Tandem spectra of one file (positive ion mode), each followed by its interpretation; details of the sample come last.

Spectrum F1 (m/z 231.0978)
108.0446|4
121.0763|3
122.0602|16 "C7H8NO+ (loss of C2H7NO4)"
125.0710|18 "C6H9N2O+ (loss of C3H6O4)"
139.0865|17 "C7H11N2O+ (loss of C2H4O4)"
149.0708|5 "C8H9N2O+ (loss of CH6O4)"
150.0550|19 "C8H8NO2+ (loss of CH7NO3)"
167.0815|100 "C8H11N2O2+ (loss of CH2O2 + H2O)"
168.0655|20 "C8H10NO3+ (loss of CH5NO2)"
185.0920|45 "C8H13N2O3+ (loss of CH2O2)"
195.0762|15 "C9H11N2O3+ (loss of 2 H2O)"
213.0876|5 "C9H13N2O4+ (loss of H2O)"
213.1314|13
231.0982|15 "C9H15N2O5+ precursor"
Call: Likely formula C9H14N2O5 ([M+H]+, ion C9H15N2O5+). Estimated probability 0.86. RT 1.0 min.

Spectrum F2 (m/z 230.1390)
70.0652|14 "C4H8N+ (loss of C7H12O4)"
154.0863|5 "C8H12NO2+ (loss of C3H8O2)"
194.1174|3
212.1281|100 "C11H18NO3+ (loss of H2O)"
230.1389|74 "C11H20NO4+ precursor"
Call: The ion is C11H20NO4+. Estimated probability 1.00. RT 1.0 min.

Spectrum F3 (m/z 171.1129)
71.0492|1 "C4H7O+ (loss of C4H8N2O)"
72.0444|5 "C3H6NO+ (loss of C5H9NO)"
72.0807|1 "C4H10N+ (loss of C4H5NO2)"
83.0855|2 "C6H11+ (loss of C2H4N2O2)"
89.0711|10 "C3H9N2O+ (loss of C5H6O)"
100.0760|3 "C5H10NO+ (loss of C3H5NO)"
102.0554|2 "C4H8NO2+ (loss of C4H7N)"
125.0709|2 "C6H9N2O+ (loss of C2H6O)"
126.0913|3 "C7H12NO+ (loss of CH3NO)"
143.1179|2 "C7H15N2O+ (loss of CO)"
148.0184|2
153.1023|2 "C8H13N2O+ (loss of H2O)"
154.1102|1
171.1127|100 "C8H15N2O2+ precursor"
Call: Tentative composition C8H15N2O2+. Estimated probability 0.81. RT 1.0 min.

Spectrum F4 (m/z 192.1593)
58.0653|2
59.0493|4 "C3H7O+ (loss of C6H15NO2)"
70.0651|2
71.0492|2
81.0700|1 "C6H9+ (loss of C3H13NO3)"
98.0967|16 "C6H12N+ (loss of C3H10O3)"
114.0915|2 "C6H12NO+ (loss of C3H10O2)"
116.1072|7 "C6H14NO+ (loss of C3H8O2)"
133.0647|3
156.1383|14 "C9H18NO+ (loss of 2 H2O)"
174.1488|56 "C9H20NO2+ (loss of H2O)"
192.1591|100 "C9H22NO3+ precursor"
Call: C9H21NO3, seen as [M+H]+. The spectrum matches Triisopropanolamine, OC(C)CN(CC(C)O)CC(C)O (MSI level 2). RT 1.1 min.

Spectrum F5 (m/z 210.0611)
68.9970|3 "C3HO2+ (loss of C3H11NO5)"
111.0079|3 "C5H3O3+ (loss of CH9NO4)"
129.0182|100 "C5H5O4+ (loss of CH7NO3)"
139.0024|22
147.0288|62 "C5H7O5+ (loss of CH5NO2)"
157.0132|49 "C6H5O5+ (loss of 2 H2O + NH3)"
175.0237|39 "C6H7O6+ (loss of H2O + NH3)"
193.0342|7 "C6H9O7+ (loss of NH3)"
Call: Putatively Citric acid (C6H8O7, [M+NH4]+): OC(=O)CC(O)(CC(=O)O)C(=O)O. Class: Organic acids and derivatives / Carboxylic acids and derivatives. RT 1.1 min.

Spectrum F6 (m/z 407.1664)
60.0445|3
84.0445|23 "C4H6NO+"
96.0446|4 "C5H6NO+"
98.0603|5 "C5H8NO+"
126.0550|98 "C6H8NO2+"
138.0548|82 "C7H8NO2+"
144.0656|17 "C6H10NO3+"
168.0655|31 "C8H10NO3+"
186.0760|35 "C8H12NO4+"
204.0866|100 "C8H14NO5+"
Call: The ion is C16H27N2O10+. Likely class: Organooxygen compounds. Estimated probability 1.00. RT 1.1 min.

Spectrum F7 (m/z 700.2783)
84.0446|5 "C4H6NO+"
96.0446|3
98.0606|4 "C5H8NO+"
126.0551|34 "C6H8NO2+"
138.0549|100 "C7H8NO2+"
144.0656|16 "C6H10NO3+"
168.0655|42 "C8H10NO3+"
186.0760|40 "C8H12NO4+"
204.0868|97 "C8H14NO5+"
222.0974|8 "C8H16NO6+"
276.1081|13 "C11H18NO7+"
479.1888|5 "C19H31N2O12+"
Call: Likely formula C27H45N3O18 ([M+H]+, ion C27H46N3O18+). Likely class: Organooxygen compounds. Estimated probability 0.99. RT 1.2 min.
Structure candidates for C27H45N3O18 [M+H]+, most likely first: CC(=O)NC1C(O)OC(CO)C(OC2OC(CO)C(OC3OC(CO)C(O)C(O)C3NC(C)=O)C(OC(C)C(=O)O)C2NC(C)=O)C1O: 47%; other: 53%

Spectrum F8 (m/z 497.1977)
84.0446|13 "C4H6NO+"
96.0447|3
98.0603|5 "C5H8NO+"
126.0550|55 "C6H8NO2+"
138.0549|100 "C7H8NO2+"
144.0656|16 "C6H10NO3+"
168.0655|39 "C8H10NO3+"
186.0760|31 "C8H12NO4+"
204.0866|70 "C8H14NO5+ HexNAc oxonium"
222.0975|5
276.1080|11 "C11H18NO7+ from *C1C(CO)OC(O)C(NC(C)=O)C1OC(C)C(=O)O"
Call: (NAG)(NAM)-None, C19H32N2O13, [M+H]+, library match (level 2). SMILES C(O)C1OC(O)C(NC(C)=O)C(OC(C)C(=O)O)C1OC1OC(CO)C(O)C(O)C1NC(C)=O. Belongs to Organic oxygen compounds > Organooxygen compounds. RT 1.2 min.

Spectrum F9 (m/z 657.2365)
84.0446|15 "C4H6NO+"
96.0446|9 "C5H6NO+"
124.0394|8 "C6H6NO2+"
126.0551|100 "C6H8NO2+"
138.0549|48 "C7H8NO2+"
168.0655|86 "C8H10NO3+"
186.0760|24 "C8H12NO4+"
204.0867|44 "C8H14NO5+"
214.0714|22 "C9H12NO5+"
256.0816|60 "C11H14NO6+"
274.0923|68 "C11H16NO7+"
292.1033|28 "C11H18NO8+"
477.1721|20 "C19H29N2O12+ (loss of C6H12O6)"
495.1814|17 "C19H31N2O13+ (loss of C6H10O5)"
Call: The ion is C25H41N2O18+. Likely class: Organooxygen compounds. Estimated probability 1.00. RT 1.2 min.

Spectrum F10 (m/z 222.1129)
58.0653|32 "C3H8N+ (loss of C9H8O3)"
59.0731|4
60.0810|2 "C3H10N+ (loss of C9H6O3)"
91.0544|8 "C7H7+ (loss of C5H9NO3)"
107.0493|1
118.0416|2
119.0493|31 "C8H7O+ (loss of C4H9NO2)"
135.0439|9 "C8H7O2+ (loss of C4H9NO)"
138.0550|1
163.0389|13 "C9H7O3+ (loss of C3H9N)"
163.0754|1
178.1225|35 "C11H16NO+ (loss of CO2)"
180.9017|1
222.1126|100 "C12H16NO3+ precursor"
Call: The ion is C12H16NO3+. Estimated probability 1.00. RT 1.2 min.
Structure candidates for C12H16NO3 [M]+, most likely first: C[N+](C)(C)CC(=O)c1ccc(C(=O)O)cc1 (in silico): 9%; C[N+](C)(C)C(C(=O)O)C(=O)c1ccccc1 (in silico): 7%; other: 84%

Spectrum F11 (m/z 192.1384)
58.0653|14 "C3H8N+ (loss of C9H10O)"
98.0967|2 "C6H12N+ (loss of C6H6O)"
105.0702|10 "C8H9+ (loss of C4H9NO)"
133.0647|49 "C9H9O+ (loss of C3H9N)"
156.1384|2
174.1487|7
192.1383|100 "C12H18NO+ precursor"
Call: The ion is C12H18NO+. Estimated probability 0.91. RT 1.3 min.
Structure candidates for C12H18NO [M]+, most likely first: (4-acetylphenyl)methyl-trimethylazanium, CC(=O)c1ccc(C[N+](C)(C)C)cc1: 30%; other: 70%

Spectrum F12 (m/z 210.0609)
68.9970|3 "C3HO2+ (loss of C3H11NO5)"
101.0599|4
111.0079|3 "C5H3O3+ (loss of CH9NO4)"
129.0182|100 "C5H5O4+ (loss of CH7NO3)"
139.0024|22
147.0288|62 "C5H7O5+ (loss of CH5NO2)"
157.0132|53 "C6H5O5+ (loss of 2 H2O + NH3)"
175.0236|37 "C6H7O6+ (loss of H2O + NH3)"
192.1019|2
193.0341|8 "C6H9O7+ (loss of NH3)"
Call: [M+NH4]+ of Citric acid (C6H8O7); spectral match. O=C(O)CC(O)(CC(=O)O)C(=O)O. Belongs to Organic acids and derivatives / Carboxylic acids and derivatives. RT 1.6 min.

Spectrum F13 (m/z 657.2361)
84.0445|16 "C4H6NO+"
126.0551|100 "C6H8NO2+"
138.0548|68 "C7H8NO2+"
144.0659|9 "C6H10NO3+"
168.0655|86 "C8H10NO3+"
186.0758|25 "C8H12NO4+"
196.0597|9 "C9H10NO4+"
204.0866|48 "C8H14NO5+"
214.0711|24 "C9H12NO5+"
256.0817|52 "C11H14NO6+"
274.0923|62 "C11H16NO7+"
292.1030|28 "C11H18NO8+"
477.1706|18 "C19H29N2O12+ (loss of C6H12O6)"
495.1807|13 "C19H31N2O13+ (loss of C6H10O5)"
Call: The ion is C25H41N2O18+. Likely class: Organooxygen compounds. Estimated probability 1.00. RT 1.6 min.

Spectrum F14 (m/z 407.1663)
84.0445|13 "C4H6NO+"
96.0445|2
98.0601|4 "C5H8NO+"
126.0550|65 "C6H8NO2+"
138.0549|100 "C7H8NO2+"
144.0656|22 "C6H10NO3+"
168.0654|34 "C8H10NO3+"
186.0760|49 "C8H12NO4+"
204.0867|75 "C8H14NO5+"
Call: The ion is C16H27N2O10+. Likely class: Organooxygen compounds. Estimated probability 1.00. RT 1.7 min.

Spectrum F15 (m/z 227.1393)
95.0856|1
100.0760|18 "C5H10NO+ (loss of C6H9NO2)"
123.0806|1
136.0394|1
152.0340|1
169.1334|28 "C9H17N2O+ (loss of C2H2O2)"
179.0451|4
181.1334|10 "C10H17N2O+ (loss of CH2O2)"
227.1391|100 "C11H19N2O3+ precursor"
Call: Likely formula C11H18N2O3 ([M+H]+, ion C11H19N2O3+). Estimated probability 0.73. RT 1.8 min.

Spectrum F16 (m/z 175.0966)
59.0494|11 "C3H7O+ (loss of C5H8O3)"
71.0492|18 "C4H7O+ (loss of C4H8O3)"
73.0648|8 "C4H9O+ (loss of C4H6O3)"
83.0493|13 "C5H7O+ (loss of C3H8O3)"
85.0286|100 "C4H5O2+ (loss of C4H10O2)"
85.0649|10 "C5H9O+ (loss of C3H6O3)"
87.0443|6 "C4H7O2+ (loss of C4H8O2)"
88.0217|10
99.0444|13 "C5H7O2+ (loss of C3H8O2)"
101.0601|18 "C5H9O2+ (loss of C3H6O2)"
111.0443|9 "C6H7O2+ (loss of C2H8O2)"
113.0600|6 "C6H9O2+ (loss of C2H6O2)"
126.9556|6
130.0322|9
Call: The ion is C8H15O4+. Estimated probability 1.00. RT 1.9 min.

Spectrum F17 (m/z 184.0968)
59.0493|26 "C3H7O+ (loss of C6H7NO2)"
68.0495|9 "C4H6N+ (loss of C5H8O3)"
82.0652|22 "C5H8N+ (loss of C4H6O3)"
83.0492|18 "C5H7O+ (loss of C4H7NO2)"
97.0651|6 "C6H9O+ (loss of C3H5NO2)"
100.0760|50 "C5H10NO+ (loss of C4H4O2)"
110.0603|100 "C6H8NO+ (loss of C3H6O2)"
113.9638|5
124.0758|15 "C7H10NO+ (loss of C2H4O2)"
125.0598|67 "C7H9O2+ (loss of C2H5NO)"
126.0914|29 "C7H12NO+ (loss of C2H2O2)"
142.0863|67 "C7H12NO2+ (loss of C2H2O)"
152.0706|65 "C8H10NO2+ (loss of CH4O)"
184.0963|5 "C9H14NO3+ precursor"
Call: The ion is C9H14NO3+. May be an in-source fragment. Estimated probability 0.99. RT 2.0 min.

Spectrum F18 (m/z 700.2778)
84.0444|6 "C4H6NO+"
96.0446|2
98.0604|3
126.0550|37 "C6H8NO2+"
138.0549|100 "C7H8NO2+"
144.0654|16 "C6H10NO3+"
168.0655|41 "C8H10NO3+"
186.0760|42 "C8H12NO4+"
204.0867|95 "C8H14NO5+"
222.0974|9 "C8H16NO6+"
276.1081|12 "C11H18NO7+"
479.1873|5 "C19H31N2O12+"
Call: Likely formula C27H45N3O18 ([M+H]+, ion C27H46N3O18+). Likely class: Organooxygen compounds. Estimated probability 0.99. RT 2.0 min.
Structure candidates for C27H45N3O18 [M+H]+, most likely first: CC(=O)NC1C(O)OC(CO)C(OC2OC(CO)C(OC3OC(CO)C(O)C(O)C3NC(C)=O)C(OC(C)C(=O)O)C2NC(C)=O)C1O: 47%; other: 53%

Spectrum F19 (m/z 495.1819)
84.0445|17 "C4H6NO+"
96.0447|9 "C5H6NO+"
98.0602|9 "C5H8NO+"
124.0393|8 "C6H6NO2+"
126.0550|100 "C6H8NO2+"
138.0548|46 "C7H8NO2+"
168.0654|78 "C8H10NO3+"
186.0758|18 "C8H12NO4+"
196.0601|8 "C9H10NO4+"
204.0865|32 "C8H14NO5+"
214.0710|22 "C9H12NO5+"
256.0816|45 "C11H14NO6+"
274.0922|42 "C11H16NO7+"
292.1026|14 "C11H18NO8+"
Call: The ion is C19H31N2O13+. Likely class: Organooxygen compounds. Estimated probability 0.99. RT 2.1 min.

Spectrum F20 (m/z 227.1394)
86.0602|87 "C4H8NO+ (loss of C7H11NO2)"
96.0810|4 "C6H10N+ (loss of C5H9NO3)"
100.0760|22 "C5H10NO+ (loss of C6H9NO2)"
124.0759|7 "C7H10NO+ (loss of C4H9NO2)"
125.1074|12 "C7H13N2+ (loss of C4H6O3)"
138.0913|7 "C8H12NO+ (loss of C3H7NO2)"
142.0865|5 "C7H12NO2+ (loss of C4H7NO)"
155.1180|23 "C8H15N2O+ (loss of C3H4O2)"
169.1335|32 "C9H17N2O+ (loss of C2H2O2)"
181.1332|8 "C10H17N2O+ (loss of CH2O2)"
209.1285|61 "C11H17N2O2+ (loss of H2O)"
210.0342|6
210.1125|12 "C11H16NO3+ (loss of NH3)"
227.1413|100 "C11H19N2O3+ precursor"
Call: The ion is C11H19N2O3+. Estimated probability 0.99. RT 2.2 min.

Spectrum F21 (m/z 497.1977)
84.0446|10 "C4H6NO+"
96.0446|3
98.0604|5 "C5H8NO+"
126.0551|48 "C6H8NO2+"
138.0549|100 "C7H8NO2+"
144.0656|16 "C6H10NO3+"
168.0655|38 "C8H10NO3+"
186.0760|33 "C8H12NO4+"
204.0867|74 "C8H14NO5+ HexNAc oxonium"
222.0974|6
276.1081|10 "C11H18NO7+ from *C1C(CO)OC(O)C(NC(C)=O)C1OC(C)C(=O)O"
Call: Putatively (NAG)(NAM)-None (C19H32N2O13, [M+H]+): CC(=O)NC1C(OC2C(CO)OC(O)C(NC(C)=O)C2OC(C)C(=O)O)OC(CO)C(O)C1O. Compound class: Organic oxygen compounds / Organooxygen compounds. RT 2.2 min.

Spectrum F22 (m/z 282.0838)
55.0182|2
69.0335|3
97.0288|100 "C5H5O2+ (loss of C5H7N5O3)"
115.0393|4 "C5H7O3+ (loss of C5H5N5O2)"
150.0775|13 "C6H8N5+ (loss of C4H4O5)"
168.0516|14 "C5H6N5O2+ (loss of C5H6O3)"
282.0836|45 "C10H12N5O5+ precursor"
Call: Likely formula C10H11N5O5 ([M+H]+, ion C10H12N5O5+). Estimated probability 0.89. RT 2.2 min.
Structure candidates, most likely first: Nc1nc2c(nc3n2C2OC(CO3)C(O)C2O)c(=O)[nH]1 as [M+H]+: 17%; 8-hydroxyguanosine, Nc1nc2c([nH]c(=O)n2C2OC(CO)C(O)C2O)c(=O)[nH]1 as [M+H-H2O]+: 14%; other: 69%

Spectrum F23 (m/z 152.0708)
79.0543|2
83.0492|4 "C5H7O+ (loss of C3H3NO)"
89.0599|4
90.0632|7
106.0653|5 "C7H8N+ (loss of CH2O2)"
110.0603|4 "C6H8NO+ (loss of C2H2O)"
124.0757|89 "C7H10NO+ (loss of CO)"
152.0697|100 "C8H10NO2+ precursor"
Call: The ion is C8H10NO2+. Likely class: Pyridines and derivatives. Estimated probability 1.00. RT 2.3 min.

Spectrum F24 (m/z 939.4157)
126.0550|20 "C6H8NO2+"
128.0707|32 "C6H10NO2+"
138.0549|40 "C7H8NO2+"
144.0657|23 "C6H10NO3+"
168.0655|17 "C8H10NO3+"
173.0921|33 "C7H13N2O3+"
239.1029|100 "C11H15N2O4+"
262.1402|28
284.1245|25
328.1510|32
427.1819|21
516.2299|26
533.2564|61
718.3260|27
Call: [M+H]+ of C37H62N8O20: (NAG)(NAM)-AqmA, CC(=O)NC1C(OC2C(CO)OC(O)C(NC(C)=O)C2OC(C)C(=O)NC(C)C(=O)NC(CCC(=O)NC(CCCC(N)C(=O)O)C(=O)NC(C)C(=O)O)C(N)=O)OC(CO)C(O)C1O, or an isomer much like it. Likely class: Carboxylic acids and derivatives. Estimated probability 0.93. RT 2.3 min.
Structure candidates for C37H62N8O20 [M+H]+, most likely first: (NAG)(NAM)-AqmA, CC(=O)NC1C(OC2C(CO)OC(O)C(NC(C)=O)C2OC(C)C(=O)NC(C)C(=O)NC(CCC(=O)NC(CCCC(N)C(=O)O)C(=O)NC(C)C(=O)O)C(N)=O)OC(CO)C(O)C1O: 11%; other: 89%

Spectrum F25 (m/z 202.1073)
59.0493|40 "C3H7O+ (loss of C6H9NO3)"
82.0652|23 "C5H8N+ (loss of C4H8O4)"
83.0492|11 "C5H7O+ (loss of C4H9NO3)"
84.0445|15 "C4H6NO+ (loss of C5H10O3)"
97.0651|6 "C6H9O+ (loss of C3H7NO3)"
100.0760|36 "C5H10NO+ (loss of C4H6O3)"
110.0603|100 "C6H8NO+ (loss of C3H8O3)"
124.0758|14 "C7H10NO+ (loss of C2H6O3)"
125.0598|65 "C7H9O2+ (loss of C2H7NO2)"
126.0550|13 "C6H8NO2+ (loss of C3H8O2)"
142.0863|94 "C7H12NO2+ (loss of C2H4O2)"
152.0706|86 "C8H10NO2+ (loss of CH6O2)"
156.0654|13 "C7H10NO3+ (loss of C2H6O)"
184.0967|17 "C9H14NO3+ (loss of H2O)"
Call: The ion is C9H16NO4+. Estimated probability 0.93. RT 2.3 min.

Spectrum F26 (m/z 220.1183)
59.0493|27 "C3H7O+ (loss of C6H11NO4)"
82.0652|13 "C5H8N+ (loss of C4H10O5)"
83.0493|11 "C5H7O+ (loss of C4H11NO4)"
84.0445|13 "C4H6NO+ (loss of C5H12O4)"
100.0760|23 "C5H10NO+ (loss of C4H8O4)"
110.0603|82 "C6H8NO+ (loss of C3H10O4)"
125.0598|58 "C7H9O2+ (loss of C2H9NO3)"
126.0549|17 "C6H8NO2+ (loss of C3H10O3)"
128.0706|12 "C6H10NO2+ (loss of C3H8O3)"
133.0649|12
142.0863|88 "C7H12NO2+ (loss of C2H6O3)"
152.0706|100 "C8H10NO2+ (loss of CH8O3)"
161.0597|57
184.0966|34 "C9H14NO3+ (loss of 2 H2O)"
Call: Likely formula C9H17NO5 ([M+H]+, ion C9H18NO5+). Likely class: Organooxygen compounds. Estimated probability 1.00. RT 2.3 min.
Structure candidates for C9H17NO5 [M+H]+, most likely first: N-(2,4-dihydroxy-5-methoxy-6-methyloxan-3-yl)acetamide, COC1C(C)OC(O)C(NC(C)=O)C1O: 25%; COC1C(O)OC(C)C(NC(C)=O)C1O: 8%; other: 67%

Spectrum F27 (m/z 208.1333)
58.0653|10 "C3H8N+ (loss of C9H10O2)"
60.0810|8 "C3H10N+ (loss of C9H8O2)"
84.9598|8
105.0702|2
107.0494|6 "C7H7O+ (loss of C5H11NO)"
125.9862|2
143.9970|3
149.0597|85 "C9H9O2+ (loss of C3H9N)"
162.9686|3
180.0512|2
191.0000|11
208.1331|100 "C12H18NO2+ precursor"
Call: The ion is C12H18NO2+. Estimated probability 1.00. RT 2.4 min.

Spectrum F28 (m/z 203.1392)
86.0603|4 "C4H8NO+ (loss of C5H11NO2)"
86.0966|14 "C5H12N+ (loss of C4H7NO3)"
97.0652|10 "C6H9O+ (loss of C3H10N2O2)"
100.0760|100 "C5H10NO+ (loss of C4H9NO2)"
139.0752|11 "C8H11O2+ (loss of CH8N2O)"
142.0863|5 "C7H12NO2+ (loss of C2H7NO)"
143.1180|20 "C7H15N2O+ (loss of C2H4O2)"
144.1020|28 "C7H14NO2+ (loss of C2H5NO)"
153.0742|5
158.1174|6 "C8H16NO2+ (loss of CH3NO)"
175.1441|37 "C8H19N2O2+ (loss of CO)"
185.1285|16 "C9H17N2O2+ (loss of H2O)"
186.1123|6 "C9H16NO3+ (loss of NH3)"
203.1388|26 "C9H19N2O3+ precursor"
Call: Likely formula C9H18N2O3 ([M+H]+, ion C9H19N2O3+). Estimated probability 0.77. RT 2.4 min.

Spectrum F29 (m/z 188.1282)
83.0493|13 "C5H7O+ (loss of C4H11NO2)"
97.0652|14 "C6H9O+ (loss of C3H9NO2)"
106.0866|30 "C4H12NO2+ (loss of C5H6O)"
109.1014|69 "C8H13+ (loss of CH5NO3)"
110.0602|11 "C6H8NO+ (loss of C3H10O2)"
111.0443|16 "C6H7O2+ (loss of C3H11NO)"
112.0478|11
112.0760|29 "C6H10NO+ (loss of C3H8O2)"
128.0705|20 "C6H10NO2+ (loss of C3H8O)"
130.0863|87 "C6H12NO2+ (loss of C3H6O)"
152.1071|36 "C9H14NO+ (loss of 2 H2O)"
170.0808|22
170.1176|52 "C9H16NO2+ (loss of H2O)"
188.1281|100 "C9H18NO3+ precursor"
Call: Likely formula C9H17NO3 ([M+H]+, ion C9H18NO3+). Estimated probability 0.72. RT 2.4 min.
Structure candidates for C9H17NO3 [M+H]+, most likely first: CC(=O)CC(C)NCCCC(=O)O: 20%; 8-amino-7-oxononanoic acid, CC(N)C(=O)CCCCCC(=O)O: 7%; other: 73%

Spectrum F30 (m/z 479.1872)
84.0444|5 "C4H6NO+"
96.0445|3
98.0602|5 "C5H8NO+"
126.0549|27 "C6H8NO2+"
138.0547|100 "C7H8NO2+"
144.0654|22 "C6H10NO3+"
168.0652|37 "C8H10NO3+"
186.0757|35 "C8H12NO4+"
204.0863|57 "C8H14NO5+"
276.1075|2
Call: The ion is C19H31N2O12+. Likely class: Organooxygen compounds. Estimated probability 1.00. RT 2.4 min.

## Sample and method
Organism listed for the study: Cyanobacteria
Acquired on: Q Exactive
Preparation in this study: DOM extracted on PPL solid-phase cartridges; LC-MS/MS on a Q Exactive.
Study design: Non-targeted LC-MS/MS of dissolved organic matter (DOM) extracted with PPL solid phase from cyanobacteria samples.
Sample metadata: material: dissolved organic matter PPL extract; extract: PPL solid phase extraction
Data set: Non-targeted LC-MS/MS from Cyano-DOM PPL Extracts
